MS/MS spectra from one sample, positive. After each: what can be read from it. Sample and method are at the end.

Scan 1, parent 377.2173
97.101	6	C7H13+
125.096	4	C8H13O+
171.102	17	C9H15O3+
189.112	100	C9H17O4+
190.116	11
Ion formula C18H33O8+; adduct and structure open. Class: Fatty Acyls. (p = 1.00). Retention 3.1 min.

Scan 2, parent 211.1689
95.085	29	C7H11+
96.088	8
99.044	68	C5H7O2+
99.076	7
100.046	9
105.036	16
107.088	12
119.085	9
120.089	7
121.096	7
124.125	8
125.060	4	C7H9O2+
127.075	15	C7H11O2+
133.099	36
134.103	7
135.118	69	C10H15+
136.121	19
141.090	28	C8H13O2+
149.057	9
151.106	6
153.122	8
154.091	7
155.108	12
167.141	9
173.124	7
175.148	100	C13H19+
176.150	15
178.063	6
193.120	10
193.158	98	C13H21O+
194.158	24
211.170	92	precursor
C13H23O2+; most likely C13H22O2 as [M+H]+. No structure assigned. (p = 0.93). Retention 3.9 min.

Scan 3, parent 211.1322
95.085	8	C7H11+
97.025	12
97.100	13	C7H13+
99.080	10	C6H11O+
109.098	8
121.105	11
123.117	10	C9H15+
124.988	9
125.099	12
133.102	19	C10H13+
135.075	11
135.121	11
149.060	100	C9H9O2+
150.062	11
151.109	9
157.098	8
158.006	11
175.105	7
175.146	8
193.120	50	C12H17O2+
193.165	15
197.897	6
211.131	43	precursor
Ion formula C12H19O3+; adduct and structure open. (p = 0.96). Retention 4.5 min.

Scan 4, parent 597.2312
95.047	11
117.070	22	C9H9+
163.079	26
167.069	74	C9H11O3+
173.057	21
173.093	9
177.050	12
179.070	25	C10H11O3+
181.049	75	C9H9O4+
182.056	10
191.070	100	C11H11O3+
192.075	19
193.055	10
193.084	19	C11H13O3+
201.131	12
209.080	10	C11H13O4+
233.077	15
235.099	12
245.139	14	C12H21O5+
263.093	50	C14H15O5+
264.093	22
265.108	18	C14H17O5+
267.103	9
307.152	9	C17H23O5+
311.139	18
357.129	20	C20H21O6+
359.150	11	C20H23O6+
363.158	14	C23H23O4+
369.134	11	C21H21O6+
385.123	31
399.143	13	C22H23O7+
415.236	10
417.157	83
418.163	33
481.288	9
595.347	28
Ion formula C32H37O11+; adduct and structure open. (p = 0.94). Retention 3.8 min.

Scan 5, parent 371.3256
268.262	100	C17H34NO+
269.264	21
371.325	21	precursor
Ion formula C21H43N2O3+; adduct and structure open. (p = 0.99). Retention 5.3 min.

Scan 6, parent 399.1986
96.042	5
115.042	5
127.072	10	C5H12NaO2+
139.111	5	C9H15O+
149.074	4
162.063	6
164.107	4
167.069	14	C9H11O3+
167.117	4
176.104	4
185.073	4
186.034	6
189.115	4
191.093	6
193.112	5
193.158	4	C13H21O+
203.111	6
211.094	100	C9H16NaO4+
212.099	12
226.072	4
233.088	5
247.098	4
270.145	6
279.095	4
303.085	4
311.130	5
341.109	4
351.125	6
357.172	5
380.270	4
381.233	10
383.155	8
397.181	8
397.220	8
399.195	9	precursor
Ion formula C18H32NaO8+; adduct and structure open. This ion alone may not settle the call. (p = 0.98). Retention 3.1 min.

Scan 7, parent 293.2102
95.047	1
97.061	2
97.102	2	C7H13+
99.079	2	C6H11O+
105.070	2	C8H9+
121.102	2	C9H13+
123.083	2
125.058	2
135.112	1
139.110	1	C9H15O+
143.085	1	C11H11+
143.105	1	C8H15O2+
147.113	2
149.094	1
151.111	17	C10H15O+
152.114	1
155.104	2
156.070	1
165.127	2	C11H17O+
169.081	1
177.131	2
193.118	1
195.109	2
229.189	2
236.095	1
237.149	2	C14H21O3+
256.213	2
258.188	1
269.028	1
275.158	1
275.200	5	C18H27O2+
276.198	2
277.220	3
291.192	4
291.259	1
293.209	100	precursor
Ion formula C18H29O3+; adduct and structure open. (p = 0.96). Retention 5.7 min.

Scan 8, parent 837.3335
116.070	4
163.078	4
167.071	17	C9H11O3+
173.059	27	C11H9O2+
190.061	6
191.073	5
192.080	4
193.089	6
205.087	34
206.089	5
217.085	15	C13H13O3+
219.092	6
223.109	5
235.093	15
236.092	6
247.104	8
255.117	5	C20H15+
265.106	100	C14H17O5+
266.105	12
277.083	5	C18H13O3+
330.106	11
331.112	7	C25H15O+
343.114	7	C26H15O+
369.133	6	C21H21O6+
371.149	5	C21H23O6+
383.155	12	C15H27O11+
401.159	61	C22H25O7+
402.164	16
404.097	4
405.190	7	C22H29O7+
419.166	7
421.192	4
450.210	5
481.174	5	C16H33O16+
549.167	5
676.314	4
Ion formula C44H53O16+; adduct and structure open. (p = 1.00). Retention 3.1 min.

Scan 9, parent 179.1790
81.069	10	C6H9+
83.088	15
95.086	100	C7H11+
97.106	15
109.102	31	C8H13+
123.119	18
124.119	16
136.123	17
137.130	12
179.180	77	precursor
Ion formula C13H23+; adduct and structure open. (p = 1.00). Retention 6.6 min.

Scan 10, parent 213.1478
79.055	6	C6H7+
93.069	18	C7H9+
97.068	6
107.084	7	C8H11+
121.098	8
133.100	6	C10H13+
135.116	7	C10H15+
149.132	44	C11H17+
159.116	25	C12H15+
160.119	4
167.143	5	C11H19O+
177.126	33	C12H17O+
178.129	4
195.137	100	C12H19O2+
196.142	16
213.145	38
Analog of Loliolide (CC1(C)CC(O)CC2(C)OC(=O)C=C12); mass difference +16.0313, +CH4. (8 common, 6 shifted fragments) So [M+H]+ of C12H20O3. The link is tentative. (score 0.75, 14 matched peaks). Retention 4.2 min.

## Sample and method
Organism or sample type: Homo sapiens
Mass spectrometer: maXis
Preparation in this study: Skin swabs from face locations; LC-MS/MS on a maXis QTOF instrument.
Treatment: Colgate facial cleanser
Material: facial skin swab
Time: day 1, 8 hours after first use
Dataset: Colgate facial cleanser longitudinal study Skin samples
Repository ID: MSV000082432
